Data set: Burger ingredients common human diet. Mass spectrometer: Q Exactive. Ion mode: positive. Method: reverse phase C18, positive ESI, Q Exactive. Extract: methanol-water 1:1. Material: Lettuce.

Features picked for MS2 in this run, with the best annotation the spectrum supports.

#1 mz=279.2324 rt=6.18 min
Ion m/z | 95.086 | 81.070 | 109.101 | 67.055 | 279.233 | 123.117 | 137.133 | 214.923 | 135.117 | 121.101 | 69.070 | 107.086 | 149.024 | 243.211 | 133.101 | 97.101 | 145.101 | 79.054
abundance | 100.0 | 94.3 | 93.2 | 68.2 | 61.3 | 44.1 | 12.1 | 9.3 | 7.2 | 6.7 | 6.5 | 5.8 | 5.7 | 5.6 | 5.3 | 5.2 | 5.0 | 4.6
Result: Composition C18H31O2+; not identified further. Estimated probability 1.00.
Peaks:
  m/z 67.055 C5H7+
  m/z 69.070 C5H9+
  m/z 79.054 C6H7+
  m/z 81.070 C6H9+
  m/z 95.086 C7H11+
  m/z 97.101 C7H13+
  m/z 107.086 C8H11+
  m/z 109.101 C8H13+
  m/z 121.101 C9H13+
  m/z 123.117 C9H15+
  m/z 133.101 C10H13+
  m/z 135.117 C10H15+
  m/z 137.133 C10H17+
  m/z 145.101 C11H13+
  m/z 243.211 C18H27+
  m/z 279.233 C18H31O2+ precursor

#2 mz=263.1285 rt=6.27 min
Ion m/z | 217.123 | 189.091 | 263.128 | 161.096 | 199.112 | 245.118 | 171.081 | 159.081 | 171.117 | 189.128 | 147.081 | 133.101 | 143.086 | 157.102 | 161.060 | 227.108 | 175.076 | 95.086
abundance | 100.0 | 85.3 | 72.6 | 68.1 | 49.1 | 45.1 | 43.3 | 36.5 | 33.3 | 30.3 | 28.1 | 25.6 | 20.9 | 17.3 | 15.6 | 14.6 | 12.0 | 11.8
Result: C15H19O4+; most likely C15H18O4 as [M+H]+. No structure assigned. Estimated probability 0.83.
Peaks:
  m/z 95.086 C7H11+
  m/z 133.101 C10H13+
  m/z 143.086 C11H11+
  m/z 147.081 C10H11O+
  m/z 157.102 C12H13+
  m/z 159.081 C11H11O+
  m/z 161.060 C10H9O2+
  m/z 161.096 C11H13O+
  m/z 171.081 C12H11O+
  m/z 171.117 C13H15+
  m/z 175.076 C11H11O2+
  m/z 189.091 C12H13O2+
  m/z 189.128 C13H17O+
  m/z 199.112 C14H15O+
  m/z 217.123 C14H17O2+
  m/z 227.108 C15H15O2+
  m/z 245.118 C15H17O3+
  m/z 263.128 C15H19O4+ precursor

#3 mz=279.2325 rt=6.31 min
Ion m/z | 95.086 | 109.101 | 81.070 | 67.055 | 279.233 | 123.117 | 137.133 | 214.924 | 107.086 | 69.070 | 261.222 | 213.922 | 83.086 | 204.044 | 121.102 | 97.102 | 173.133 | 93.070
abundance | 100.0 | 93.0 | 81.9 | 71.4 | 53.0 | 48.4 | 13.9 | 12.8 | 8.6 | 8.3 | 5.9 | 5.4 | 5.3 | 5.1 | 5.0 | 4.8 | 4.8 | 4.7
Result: Composition C18H31O2+; not identified further. Estimated probability 1.00.
Peaks:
  m/z 67.055 C5H7+
  m/z 69.070 C5H9+
  m/z 81.070 C6H9+
  m/z 83.086 C6H11+
  m/z 93.070 C7H9+
  m/z 95.086 C7H11+
  m/z 97.102 C7H13+
  m/z 107.086 C8H11+
  m/z 109.101 C8H13+
  m/z 121.102 C9H13+
  m/z 123.117 C9H15+
  m/z 137.133 C10H17+
  m/z 261.222 C18H29O+
  m/z 279.233 C18H31O2+ precursor

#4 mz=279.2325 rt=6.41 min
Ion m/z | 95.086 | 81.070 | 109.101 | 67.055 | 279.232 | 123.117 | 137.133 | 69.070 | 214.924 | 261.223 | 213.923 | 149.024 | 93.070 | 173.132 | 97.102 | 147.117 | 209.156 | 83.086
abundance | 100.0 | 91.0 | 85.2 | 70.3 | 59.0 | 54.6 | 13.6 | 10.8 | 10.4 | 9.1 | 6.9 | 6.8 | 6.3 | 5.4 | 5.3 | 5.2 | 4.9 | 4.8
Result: Composition C18H31O2+; not identified further. Estimated probability 1.00.
Peaks:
  m/z 67.055 C5H7+
  m/z 69.070 C5H9+
  m/z 81.070 C6H9+
  m/z 83.086 C6H11+
  m/z 93.070 C7H9+
  m/z 95.086 C7H11+
  m/z 97.102 C7H13+
  m/z 109.101 C8H13+
  m/z 123.117 C9H15+
  m/z 137.133 C10H17+
  m/z 147.117 C11H15+
  m/z 261.223 C18H29O+
  m/z 279.232 C18H31O2+ precursor

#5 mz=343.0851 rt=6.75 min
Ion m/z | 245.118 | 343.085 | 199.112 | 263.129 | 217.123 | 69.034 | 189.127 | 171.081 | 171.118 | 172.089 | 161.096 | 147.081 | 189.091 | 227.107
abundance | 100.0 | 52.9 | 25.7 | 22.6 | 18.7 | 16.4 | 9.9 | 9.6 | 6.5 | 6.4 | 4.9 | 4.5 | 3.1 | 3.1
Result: C15H19O7S+; most likely C15H18O7S as [M+H]+. No structure assigned. Estimated probability 0.93.
Structure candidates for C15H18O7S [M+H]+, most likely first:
  14% 8-deacetylmatricarin-8-sulfate, CC1=CC(=O)C2=C(C)CC(OS(=O)(=O)O)C3C(C)C(=O)OC3C12
  86% none of these
Peaks:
  m/z 69.034 C4H5O+
  m/z 147.081 C10H11O+
  m/z 161.096 C11H13O+
  m/z 171.081 C12H11O+
  m/z 171.118 C13H15+
  m/z 189.127 C13H17O+
  m/z 199.112 C14H15O+
  m/z 217.123 C14H17O2+
  m/z 245.118 C15H17O3+
  m/z 263.129 C15H19O4+
  m/z 343.085 C15H19O7S+ precursor

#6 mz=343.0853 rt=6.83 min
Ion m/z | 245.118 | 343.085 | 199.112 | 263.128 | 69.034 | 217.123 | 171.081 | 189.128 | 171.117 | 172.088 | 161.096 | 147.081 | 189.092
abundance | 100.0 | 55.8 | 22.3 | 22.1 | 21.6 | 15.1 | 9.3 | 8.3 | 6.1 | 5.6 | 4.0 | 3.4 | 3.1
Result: C15H19O7S+; most likely C15H18O7S as [M+H]+. No structure assigned. Estimated probability 0.93.
Structure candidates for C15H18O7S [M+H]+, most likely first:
  14% 8-deacetylmatricarin-8-sulfate, CC1=CC(=O)C2=C(C)CC(OS(=O)(=O)O)C3C(C)C(=O)OC3C12
  86% none of these
Peaks:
  m/z 69.034 C4H5O+
  m/z 161.096 C11H13O+
  m/z 171.081 C12H11O+
  m/z 171.117 C13H15+
  m/z 189.128 C13H17O+
  m/z 199.112 C14H15O+
  m/z 217.123 C14H17O2+
  m/z 245.118 C15H17O3+
  m/z 263.128 C15H19O4+
  m/z 343.085 C15H19O7S+ precursor

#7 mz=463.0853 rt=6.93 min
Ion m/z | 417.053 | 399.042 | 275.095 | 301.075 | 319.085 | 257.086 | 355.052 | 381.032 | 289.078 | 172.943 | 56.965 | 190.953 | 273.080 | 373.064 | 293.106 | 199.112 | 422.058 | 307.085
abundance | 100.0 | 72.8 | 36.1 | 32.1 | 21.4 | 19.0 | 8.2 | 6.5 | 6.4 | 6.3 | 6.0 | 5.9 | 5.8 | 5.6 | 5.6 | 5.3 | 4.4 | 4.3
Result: No annotation.

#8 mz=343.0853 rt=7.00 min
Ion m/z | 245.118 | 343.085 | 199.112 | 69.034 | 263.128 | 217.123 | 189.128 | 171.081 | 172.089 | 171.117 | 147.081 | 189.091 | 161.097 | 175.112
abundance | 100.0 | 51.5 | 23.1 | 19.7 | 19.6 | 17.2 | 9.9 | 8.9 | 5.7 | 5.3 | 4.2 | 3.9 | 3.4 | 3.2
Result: C15H19O7S+; most likely C15H18O7S as [M+H]+. No structure assigned. Estimated probability 0.93.
Structure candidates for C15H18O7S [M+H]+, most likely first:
  14% 8-deacetylmatricarin-8-sulfate, CC1=CC(=O)C2=C(C)CC(OS(=O)(=O)O)C3C(C)C(=O)OC3C12
  86% none of these
Peaks:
  m/z 69.034 C4H5O+
  m/z 147.081 C10H11O+
  m/z 171.081 C12H11O+
  m/z 171.117 C13H15+
  m/z 189.128 C13H17O+
  m/z 199.112 C14H15O+
  m/z 217.123 C14H17O2+
  m/z 245.118 C15H17O3+
  m/z 263.128 C15H19O4+
  m/z 343.085 C15H19O7S+ precursor

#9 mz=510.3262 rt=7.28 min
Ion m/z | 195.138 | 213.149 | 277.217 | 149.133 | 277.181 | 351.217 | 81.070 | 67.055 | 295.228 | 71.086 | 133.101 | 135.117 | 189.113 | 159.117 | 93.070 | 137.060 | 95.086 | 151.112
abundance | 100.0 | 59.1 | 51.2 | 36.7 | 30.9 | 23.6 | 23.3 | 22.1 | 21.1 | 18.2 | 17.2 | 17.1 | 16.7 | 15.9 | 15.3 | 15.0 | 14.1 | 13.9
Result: C24H48NO10+; most likely C24H44O10 as [M+NH4]+. No structure assigned. Estimated probability 0.96.
Peaks:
  m/z 67.055 C5H7+
  m/z 71.086 C5H11+
  m/z 81.070 C6H9+
  m/z 93.070 C7H9+
  m/z 95.086 C7H11+
  m/z 133.101 C10H13+
  m/z 135.117 C10H15+
  m/z 137.060 C8H9O2+
  m/z 149.133 C11H17+
  m/z 151.112 C10H15O+
  m/z 159.117 C12H15+
  m/z 189.113 C9H17O4+
  m/z 195.138 C12H19O2+
  m/z 213.149 C12H21O3+
  m/z 277.181 C17H25O3+
  m/z 277.217 C18H29O2+

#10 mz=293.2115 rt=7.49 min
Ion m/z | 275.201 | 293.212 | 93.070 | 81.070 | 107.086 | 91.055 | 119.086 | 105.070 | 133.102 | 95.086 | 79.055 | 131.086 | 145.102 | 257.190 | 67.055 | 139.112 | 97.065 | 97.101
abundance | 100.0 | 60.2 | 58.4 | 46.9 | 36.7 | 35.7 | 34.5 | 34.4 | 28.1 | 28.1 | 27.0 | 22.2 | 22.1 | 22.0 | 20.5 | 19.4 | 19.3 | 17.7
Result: Composition C18H29O3+; not identified further. Estimated probability 1.00.
Peaks:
  m/z 67.055 C5H7+
  m/z 79.055 C6H7+
  m/z 81.070 C6H9+
  m/z 91.055 C7H7+
  m/z 93.070 C7H9+
  m/z 95.086 C7H11+
  m/z 97.065 C6H9O+
  m/z 97.101 C7H13+
  m/z 105.070 C8H9+
  m/z 107.086 C8H11+
  m/z 119.086 C9H11+
  m/z 131.086 C10H11+
  m/z 133.102 C10H13+
  m/z 139.112 C9H15O+
  m/z 145.102 C11H13+
  m/z 257.190 C18H25O+
  m/z 275.201 C18H27O2+
  m/z 293.212 C18H29O3+ precursor

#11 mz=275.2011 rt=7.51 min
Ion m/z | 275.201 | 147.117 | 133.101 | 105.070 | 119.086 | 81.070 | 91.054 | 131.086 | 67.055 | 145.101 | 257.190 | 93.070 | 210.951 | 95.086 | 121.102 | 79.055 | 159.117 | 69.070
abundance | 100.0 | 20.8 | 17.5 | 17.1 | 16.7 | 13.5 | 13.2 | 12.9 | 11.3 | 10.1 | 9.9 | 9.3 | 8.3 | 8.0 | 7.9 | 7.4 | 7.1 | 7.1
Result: Composition C18H27O2+; not identified further. Estimated probability 1.00.
Peaks:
  m/z 67.055 C5H7+
  m/z 69.070 C5H9+
  m/z 79.055 C6H7+
  m/z 81.070 C6H9+
  m/z 91.054 C7H7+
  m/z 93.070 C7H9+
  m/z 95.086 C7H11+
  m/z 105.070 C8H9+
  m/z 119.086 C9H11+
  m/z 121.102 C9H13+
  m/z 131.086 C10H11+
  m/z 133.101 C10H13+
  m/z 145.101 C11H13+
  m/z 147.117 C11H15+
  m/z 159.117 C12H15+
  m/z 257.190 C18H25O+
  m/z 275.201 C18H27O2+ precursor

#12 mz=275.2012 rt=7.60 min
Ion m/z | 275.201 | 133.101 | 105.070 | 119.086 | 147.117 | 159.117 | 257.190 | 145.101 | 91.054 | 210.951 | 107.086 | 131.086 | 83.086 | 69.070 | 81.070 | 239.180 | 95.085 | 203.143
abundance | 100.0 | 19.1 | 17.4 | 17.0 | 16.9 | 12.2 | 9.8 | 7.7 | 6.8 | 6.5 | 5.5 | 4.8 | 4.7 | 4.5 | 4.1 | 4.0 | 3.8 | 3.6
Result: Composition C18H27O2+; not identified further. Possibly formed in the source. Estimated probability 1.00.
Peaks:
  m/z 69.070 C5H9+
  m/z 81.070 C6H9+
  m/z 83.086 C6H11+
  m/z 91.054 C7H7+
  m/z 95.085 C7H11+
  m/z 105.070 C8H9+
  m/z 107.086 C8H11+
  m/z 119.086 C9H11+
  m/z 131.086 C10H11+
  m/z 133.101 C10H13+
  m/z 145.101 C11H13+
  m/z 147.117 C11H15+
  m/z 159.117 C12H15+
  m/z 203.143 C14H19O+
  m/z 239.180 C18H23+
  m/z 257.190 C18H25O+
  m/z 275.201 C18H27O2+ precursor

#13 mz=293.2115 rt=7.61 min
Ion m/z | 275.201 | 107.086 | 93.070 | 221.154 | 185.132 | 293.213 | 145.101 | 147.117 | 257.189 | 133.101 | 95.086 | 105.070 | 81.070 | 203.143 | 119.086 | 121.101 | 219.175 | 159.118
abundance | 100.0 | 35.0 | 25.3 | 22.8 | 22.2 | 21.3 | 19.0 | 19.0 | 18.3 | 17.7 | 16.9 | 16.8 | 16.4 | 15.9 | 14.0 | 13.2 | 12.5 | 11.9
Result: Composition C18H29O3+; not identified further. Estimated probability 1.00.
Peaks:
  m/z 81.070 C6H9+
  m/z 93.070 C7H9+
  m/z 95.086 C7H11+
  m/z 105.070 C8H9+
  m/z 107.086 C8H11+
  m/z 119.086 C9H11+
  m/z 121.101 C9H13+
  m/z 133.101 C10H13+
  m/z 145.101 C11H13+
  m/z 147.117 C11H15+
  m/z 159.118 C12H15+
  m/z 203.143 C14H19O+
  m/z 219.175 C15H23O+
  m/z 221.154 C14H21O2+
  m/z 257.189 C18H25O+
  m/z 275.201 C18H27O2+
  m/z 293.213 C18H29O3+ precursor

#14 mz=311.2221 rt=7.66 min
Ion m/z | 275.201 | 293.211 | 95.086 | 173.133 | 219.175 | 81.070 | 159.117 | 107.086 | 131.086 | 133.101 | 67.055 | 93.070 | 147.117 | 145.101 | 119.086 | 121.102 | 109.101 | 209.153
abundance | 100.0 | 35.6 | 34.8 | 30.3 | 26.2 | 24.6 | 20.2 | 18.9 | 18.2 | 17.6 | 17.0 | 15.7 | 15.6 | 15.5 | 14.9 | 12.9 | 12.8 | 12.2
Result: Composition C18H31O4+; not identified further. Estimated probability 1.00.
Peaks:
  m/z 67.055 C5H7+
  m/z 81.070 C6H9+
  m/z 93.070 C7H9+
  m/z 95.086 C7H11+
  m/z 107.086 C8H11+
  m/z 109.101 C8H13+
  m/z 119.086 C9H11+
  m/z 121.102 C9H13+
  m/z 131.086 C10H11+
  m/z 133.101 C10H13+
  m/z 145.101 C11H13+
  m/z 147.117 C11H15+
  m/z 159.117 C12H15+
  m/z 209.153 C13H21O2+
  m/z 219.175 C15H23O+
  m/z 275.201 C18H27O2+
  m/z 293.211 C18H29O3+

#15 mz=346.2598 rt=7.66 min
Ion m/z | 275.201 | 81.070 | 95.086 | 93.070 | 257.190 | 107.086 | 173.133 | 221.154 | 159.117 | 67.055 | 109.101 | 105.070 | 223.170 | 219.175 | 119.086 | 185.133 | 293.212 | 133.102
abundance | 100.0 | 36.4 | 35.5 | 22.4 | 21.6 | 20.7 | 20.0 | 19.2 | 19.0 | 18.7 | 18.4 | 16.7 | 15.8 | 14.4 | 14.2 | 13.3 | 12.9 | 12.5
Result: C18H36NO5+; most likely C18H32O5 as [M+NH4]+. No structure assigned. Estimated probability 0.98.
Peaks:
  m/z 67.055 C5H7+
  m/z 81.070 C6H9+
  m/z 93.070 C7H9+
  m/z 95.086 C7H11+
  m/z 105.070 C8H9+
  m/z 107.086 C8H11+
  m/z 109.101 C8H13+
  m/z 119.086 C9H11+
  m/z 133.102 C10H13+
  m/z 159.117 C12H15+
  m/z 173.133 C13H17+
  m/z 185.133 C14H17+
  m/z 219.175 C15H23O+
  m/z 257.190 C18H25O+
  m/z 275.201 C18H27O2+
  m/z 293.212 C18H29O3+

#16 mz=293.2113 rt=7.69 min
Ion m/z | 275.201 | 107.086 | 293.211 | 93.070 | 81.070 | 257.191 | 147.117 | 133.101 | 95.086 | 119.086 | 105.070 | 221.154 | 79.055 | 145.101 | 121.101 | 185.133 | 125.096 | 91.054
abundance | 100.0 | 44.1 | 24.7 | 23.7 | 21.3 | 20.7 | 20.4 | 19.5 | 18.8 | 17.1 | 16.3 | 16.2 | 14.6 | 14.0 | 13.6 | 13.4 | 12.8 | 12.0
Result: Composition C18H29O3+; not identified further. Possibly formed in the source. Estimated probability 1.00.
Peaks:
  m/z 79.055 C6H7+
  m/z 81.070 C6H9+
  m/z 91.054 C7H7+
  m/z 93.070 C7H9+
  m/z 95.086 C7H11+
  m/z 105.070 C8H9+
  m/z 107.086 C8H11+
  m/z 119.086 C9H11+
  m/z 121.101 C9H13+
  m/z 125.096 C8H13O+
  m/z 133.101 C10H13+
  m/z 145.101 C11H13+
  m/z 147.117 C11H15+
  m/z 221.154 C14H21O2+
  m/z 257.191 C18H25O+
  m/z 275.201 C18H27O2+
  m/z 293.211 C18H29O3+ precursor

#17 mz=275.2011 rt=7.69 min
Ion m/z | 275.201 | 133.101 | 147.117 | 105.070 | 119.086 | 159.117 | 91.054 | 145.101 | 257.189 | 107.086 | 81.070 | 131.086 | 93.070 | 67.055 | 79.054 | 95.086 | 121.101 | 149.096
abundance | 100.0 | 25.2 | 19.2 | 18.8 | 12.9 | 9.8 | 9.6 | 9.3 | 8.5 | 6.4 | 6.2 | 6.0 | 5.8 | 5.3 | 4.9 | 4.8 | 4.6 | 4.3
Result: Composition C18H27O2+; not identified further. Possibly formed in the source. Estimated probability 1.00.
Peaks:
  m/z 67.055 C5H7+
  m/z 79.054 C6H7+
  m/z 81.070 C6H9+
  m/z 91.054 C7H7+
  m/z 93.070 C7H9+
  m/z 95.086 C7H11+
  m/z 105.070 C8H9+
  m/z 107.086 C8H11+
  m/z 119.086 C9H11+
  m/z 121.101 C9H13+
  m/z 131.086 C10H11+
  m/z 133.101 C10H13+
  m/z 145.101 C11H13+
  m/z 147.117 C11H15+
  m/z 149.096 C10H13O+
  m/z 159.117 C12H15+
  m/z 275.201 C18H27O2+ precursor

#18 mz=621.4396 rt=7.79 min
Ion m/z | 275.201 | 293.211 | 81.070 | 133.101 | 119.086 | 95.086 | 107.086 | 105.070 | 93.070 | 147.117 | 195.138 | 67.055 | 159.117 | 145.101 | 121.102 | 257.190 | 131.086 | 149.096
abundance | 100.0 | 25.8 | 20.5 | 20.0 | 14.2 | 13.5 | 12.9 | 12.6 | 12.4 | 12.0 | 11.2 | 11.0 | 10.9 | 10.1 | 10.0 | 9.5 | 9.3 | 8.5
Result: Composition C36H61O8+; not identified further. Estimated probability 0.98.
Peaks:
  m/z 67.055 C5H7+
  m/z 81.070 C6H9+
  m/z 93.070 C7H9+
  m/z 95.086 C7H11+
  m/z 105.070 C8H9+
  m/z 107.086 C8H11+
  m/z 119.086 C9H11+
  m/z 121.102 C9H13+
  m/z 131.086 C10H11+
  m/z 133.101 C10H13+
  m/z 145.101 C11H13+
  m/z 147.117 C11H15+
  m/z 149.096 C10H13O+
  m/z 159.117 C12H15+
  m/z 195.138 C12H19O2+
  m/z 257.190 C18H25O+
  m/z 275.201 C18H27O2+
  m/z 293.211 C18H29O3+

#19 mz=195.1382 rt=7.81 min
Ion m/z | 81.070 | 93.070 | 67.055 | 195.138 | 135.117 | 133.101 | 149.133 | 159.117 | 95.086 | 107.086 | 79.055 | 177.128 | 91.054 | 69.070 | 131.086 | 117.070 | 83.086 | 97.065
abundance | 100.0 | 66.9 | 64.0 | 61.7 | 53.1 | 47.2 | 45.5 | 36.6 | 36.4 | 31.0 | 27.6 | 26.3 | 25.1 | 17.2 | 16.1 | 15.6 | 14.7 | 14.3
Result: Composition C12H19O2+; not identified further. Estimated probability 1.00.
Peaks:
  m/z 67.055 C5H7+
  m/z 69.070 C5H9+
  m/z 79.055 C6H7+
  m/z 81.070 C6H9+
  m/z 83.086 C6H11+
  m/z 91.054 C7H7+
  m/z 93.070 C7H9+
  m/z 95.086 C7H11+
  m/z 97.065 C6H9O+
  m/z 107.086 C8H11+
  m/z 117.070 C9H9+
  m/z 131.086 C10H11+
  m/z 133.101 C10H13+
  m/z 135.117 C10H15+
  m/z 149.133 C11H17+
  m/z 159.117 C12H15+
  m/z 177.128 C12H17O+
  m/z 195.138 C12H19O2+ precursor

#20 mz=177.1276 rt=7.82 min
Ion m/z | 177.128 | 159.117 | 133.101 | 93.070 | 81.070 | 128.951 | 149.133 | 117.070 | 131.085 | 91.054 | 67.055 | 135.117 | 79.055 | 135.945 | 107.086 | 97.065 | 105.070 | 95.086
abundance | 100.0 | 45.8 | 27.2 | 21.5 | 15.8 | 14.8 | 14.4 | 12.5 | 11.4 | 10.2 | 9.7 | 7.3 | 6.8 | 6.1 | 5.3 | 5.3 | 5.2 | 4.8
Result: Composition C12H17O+; not identified further. Estimated probability 1.00. Possibly an in-source product of 19.
Peaks:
  m/z 67.055 C5H7+
  m/z 79.055 C6H7+
  m/z 81.070 C6H9+
  m/z 91.054 C7H7+
  m/z 93.070 C7H9+
  m/z 95.086 C7H11+
  m/z 97.065 C6H9O+
  m/z 105.070 C8H9+
  m/z 107.086 C8H11+
  m/z 117.070 C9H9+
  m/z 131.085 C10H11+
  m/z 133.101 C10H13+
  m/z 135.117 C10H15+
  m/z 149.133 C11H17+
  m/z 159.117 C12H15+
  m/z 177.128 C12H17O+ precursor

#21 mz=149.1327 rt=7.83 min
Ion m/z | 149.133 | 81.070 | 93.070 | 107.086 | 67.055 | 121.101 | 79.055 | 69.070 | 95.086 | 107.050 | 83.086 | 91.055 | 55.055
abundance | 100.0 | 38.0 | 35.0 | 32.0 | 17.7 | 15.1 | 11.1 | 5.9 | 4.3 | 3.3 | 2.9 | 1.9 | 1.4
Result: Composition C11H17+; not identified further. Estimated probability 1.00.
Peaks:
  m/z 67.055 C5H7+
  m/z 69.070 C5H9+
  m/z 79.055 C6H7+
  m/z 81.070 C6H9+
  m/z 83.086 C6H11+
  m/z 91.055 C7H7+
  m/z 93.070 C7H9+
  m/z 95.086 C7H11+
  m/z 107.086 C8H11+
  m/z 121.101 C9H13+
  m/z 149.133 C11H17+ precursor

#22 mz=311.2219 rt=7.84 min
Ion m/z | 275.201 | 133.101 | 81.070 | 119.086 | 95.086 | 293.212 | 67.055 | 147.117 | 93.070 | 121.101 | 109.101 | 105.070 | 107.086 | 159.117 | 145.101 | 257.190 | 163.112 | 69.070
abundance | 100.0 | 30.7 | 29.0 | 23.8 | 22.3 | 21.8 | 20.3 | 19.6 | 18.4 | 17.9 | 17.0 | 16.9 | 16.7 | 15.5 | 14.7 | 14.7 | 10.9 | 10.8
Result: Composition C18H31O4+; not identified further. Estimated probability 1.00.
Peaks:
  m/z 67.055 C5H7+
  m/z 69.070 C5H9+
  m/z 81.070 C6H9+
  m/z 93.070 C7H9+
  m/z 95.086 C7H11+
  m/z 105.070 C8H9+
  m/z 107.086 C8H11+
  m/z 109.101 C8H13+
  m/z 119.086 C9H11+
  m/z 121.101 C9H13+
  m/z 133.101 C10H13+
  m/z 145.101 C11H13+
  m/z 147.117 C11H15+
  m/z 159.117 C12H15+
  m/z 163.112 C11H15O+
  m/z 257.190 C18H25O+
  m/z 275.201 C18H27O2+
  m/z 293.212 C18H29O3+

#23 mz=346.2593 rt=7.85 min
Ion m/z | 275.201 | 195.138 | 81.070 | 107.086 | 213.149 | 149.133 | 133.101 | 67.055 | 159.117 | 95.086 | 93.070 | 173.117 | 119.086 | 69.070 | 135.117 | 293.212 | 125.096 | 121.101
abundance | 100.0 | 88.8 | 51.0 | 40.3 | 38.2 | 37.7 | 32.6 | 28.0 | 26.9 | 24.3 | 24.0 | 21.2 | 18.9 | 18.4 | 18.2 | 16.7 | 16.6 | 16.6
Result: C18H36NO5+; most likely C18H32O5 as [M+NH4]+. No structure assigned. Estimated probability 0.99.
Peaks:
  m/z 67.055 C5H7+
  m/z 69.070 C5H9+
  m/z 81.070 C6H9+
  m/z 93.070 C7H9+
  m/z 95.086 C7H11+
  m/z 107.086 C8H11+
  m/z 119.086 C9H11+
  m/z 121.101 C9H13+
  m/z 125.096 C8H13O+
  m/z 133.101 C10H13+
  m/z 135.117 C10H15+
  m/z 149.133 C11H17+
  m/z 159.117 C12H15+
  m/z 173.117 C9H17O3+
  m/z 213.149 C12H21O3+
  m/z 275.201 C18H27O2+
  m/z 293.212 C18H29O3+

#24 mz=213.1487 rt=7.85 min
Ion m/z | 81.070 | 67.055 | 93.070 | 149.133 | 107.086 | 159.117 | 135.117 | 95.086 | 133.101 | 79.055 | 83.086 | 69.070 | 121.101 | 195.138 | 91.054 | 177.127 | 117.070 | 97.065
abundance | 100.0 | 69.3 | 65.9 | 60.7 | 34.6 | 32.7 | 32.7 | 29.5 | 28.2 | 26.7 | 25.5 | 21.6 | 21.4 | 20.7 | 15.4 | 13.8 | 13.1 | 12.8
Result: Composition C12H21O3+; not identified further. Estimated probability 1.00.
Peaks:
  m/z 67.055 C5H7+
  m/z 69.070 C5H9+
  m/z 79.055 C6H7+
  m/z 81.070 C6H9+
  m/z 83.086 C6H11+
  m/z 91.054 C7H7+
  m/z 93.070 C7H9+
  m/z 95.086 C7H11+
  m/z 97.065 C6H9O+
  m/z 107.086 C8H11+
  m/z 117.070 C9H9+
  m/z 121.101 C9H13+
  m/z 133.101 C10H13+
  m/z 135.117 C10H15+
  m/z 149.133 C11H17+
  m/z 159.117 C12H15+
  m/z 177.127 C12H17O+
  m/z 195.138 C12H19O2+

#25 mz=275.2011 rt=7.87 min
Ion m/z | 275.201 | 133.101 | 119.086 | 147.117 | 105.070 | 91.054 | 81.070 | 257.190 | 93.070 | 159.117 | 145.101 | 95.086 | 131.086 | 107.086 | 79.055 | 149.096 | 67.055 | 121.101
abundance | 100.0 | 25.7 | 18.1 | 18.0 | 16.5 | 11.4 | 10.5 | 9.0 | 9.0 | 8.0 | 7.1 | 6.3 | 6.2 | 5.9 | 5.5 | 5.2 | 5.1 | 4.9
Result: Composition C18H27O2+; not identified further. Possibly formed in the source. Estimated probability 1.00.
Peaks:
  m/z 67.055 C5H7+
  m/z 79.055 C6H7+
  m/z 81.070 C6H9+
  m/z 91.054 C7H7+
  m/z 93.070 C7H9+
  m/z 95.086 C7H11+
  m/z 105.070 C8H9+
  m/z 107.086 C8H11+
  m/z 119.086 C9H11+
  m/z 121.101 C9H13+
  m/z 131.086 C10H11+
  m/z 133.101 C10H13+
  m/z 145.101 C11H13+
  m/z 147.117 C11H15+
  m/z 149.096 C10H13O+
  m/z 159.117 C12H15+
  m/z 257.190 C18H25O+
  m/z 275.201 C18H27O2+ precursor

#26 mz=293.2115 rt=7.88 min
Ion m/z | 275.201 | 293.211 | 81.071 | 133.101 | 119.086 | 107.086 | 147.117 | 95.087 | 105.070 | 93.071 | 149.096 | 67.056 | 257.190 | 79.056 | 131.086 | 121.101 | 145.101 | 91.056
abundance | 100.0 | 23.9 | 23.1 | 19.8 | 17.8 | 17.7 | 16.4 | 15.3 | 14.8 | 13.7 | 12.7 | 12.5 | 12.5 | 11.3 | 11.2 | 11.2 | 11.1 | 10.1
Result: Composition C18H29O3+; not identified further. Estimated probability 0.99.
Peaks:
  m/z 105.070 C8H9+
  m/z 107.086 C8H11+
  m/z 119.086 C9H11+
  m/z 121.101 C9H13+
  m/z 131.086 C10H11+
  m/z 133.101 C10H13+
  m/z 145.101 C11H13+
  m/z 147.117 C11H15+
  m/z 149.096 C10H13O+
  m/z 257.190 C18H25O+
  m/z 275.201 C18H27O2+
  m/z 293.211 C18H29O3+ precursor

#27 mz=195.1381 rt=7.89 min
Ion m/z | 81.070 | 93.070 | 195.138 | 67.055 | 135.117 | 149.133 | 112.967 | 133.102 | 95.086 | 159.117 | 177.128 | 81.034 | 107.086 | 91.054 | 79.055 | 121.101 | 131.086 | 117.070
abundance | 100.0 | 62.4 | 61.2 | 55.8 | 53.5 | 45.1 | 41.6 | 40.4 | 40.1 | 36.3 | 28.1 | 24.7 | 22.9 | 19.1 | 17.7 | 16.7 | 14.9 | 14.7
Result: Composition C12H19O2+; not identified further. Estimated probability 1.00.
Peaks:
  m/z 67.055 C5H7+
  m/z 79.055 C6H7+
  m/z 81.034 C5H5O+
  m/z 81.070 C6H9+
  m/z 91.054 C7H7+
  m/z 93.070 C7H9+
  m/z 95.086 C7H11+
  m/z 107.086 C8H11+
  m/z 117.070 C9H9+
  m/z 121.101 C9H13+
  m/z 131.086 C10H11+
  m/z 133.102 C10H13+
  m/z 135.117 C10H15+
  m/z 149.133 C11H17+
  m/z 159.117 C12H15+
  m/z 177.128 C12H17O+
  m/z 195.138 C12H19O2+ precursor

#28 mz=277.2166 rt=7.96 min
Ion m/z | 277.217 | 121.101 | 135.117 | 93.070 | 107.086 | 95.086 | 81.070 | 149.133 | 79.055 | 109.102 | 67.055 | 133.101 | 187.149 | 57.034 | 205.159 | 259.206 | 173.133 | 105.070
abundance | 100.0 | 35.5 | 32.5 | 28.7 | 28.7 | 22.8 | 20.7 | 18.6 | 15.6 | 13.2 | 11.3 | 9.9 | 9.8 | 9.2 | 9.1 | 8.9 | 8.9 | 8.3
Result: Composition C18H29O2+; not identified further. Estimated probability 1.00.
Peaks:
  m/z 57.034 C3H5O+
  m/z 67.055 C5H7+
  m/z 79.055 C6H7+
  m/z 81.070 C6H9+
  m/z 93.070 C7H9+
  m/z 95.086 C7H11+
  m/z 105.070 C8H9+
  m/z 107.086 C8H11+
  m/z 109.102 C8H13+
  m/z 121.101 C9H13+
  m/z 133.101 C10H13+
  m/z 135.117 C10H15+
  m/z 149.133 C11H17+
  m/z 173.133 C13H17+
  m/z 187.149 C14H19+
  m/z 205.159 C14H21O+
  m/z 259.206 C18H27O+
  m/z 277.217 C18H29O2+ precursor

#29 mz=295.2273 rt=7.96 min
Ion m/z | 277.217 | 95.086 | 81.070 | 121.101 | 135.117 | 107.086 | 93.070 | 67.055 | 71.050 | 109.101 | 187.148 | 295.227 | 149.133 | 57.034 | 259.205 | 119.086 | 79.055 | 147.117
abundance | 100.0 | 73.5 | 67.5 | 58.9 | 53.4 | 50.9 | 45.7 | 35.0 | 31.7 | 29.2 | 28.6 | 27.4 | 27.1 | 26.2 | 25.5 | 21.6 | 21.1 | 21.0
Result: Composition C18H31O3+; not identified further. Estimated probability 1.00.
Peaks:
  m/z 57.034 C3H5O+
  m/z 67.055 C5H7+
  m/z 71.050 C4H7O+
  m/z 79.055 C6H7+
  m/z 81.070 C6H9+
  m/z 93.070 C7H9+
  m/z 95.086 C7H11+
  m/z 107.086 C8H11+
  m/z 109.101 C8H13+
  m/z 119.086 C9H11+
  m/z 121.101 C9H13+
  m/z 135.117 C10H15+
  m/z 147.117 C11H15+
  m/z 149.133 C11H17+
  m/z 259.205 C18H27O+
  m/z 277.217 C18H29O2+
  m/z 295.227 C18H31O3+ precursor
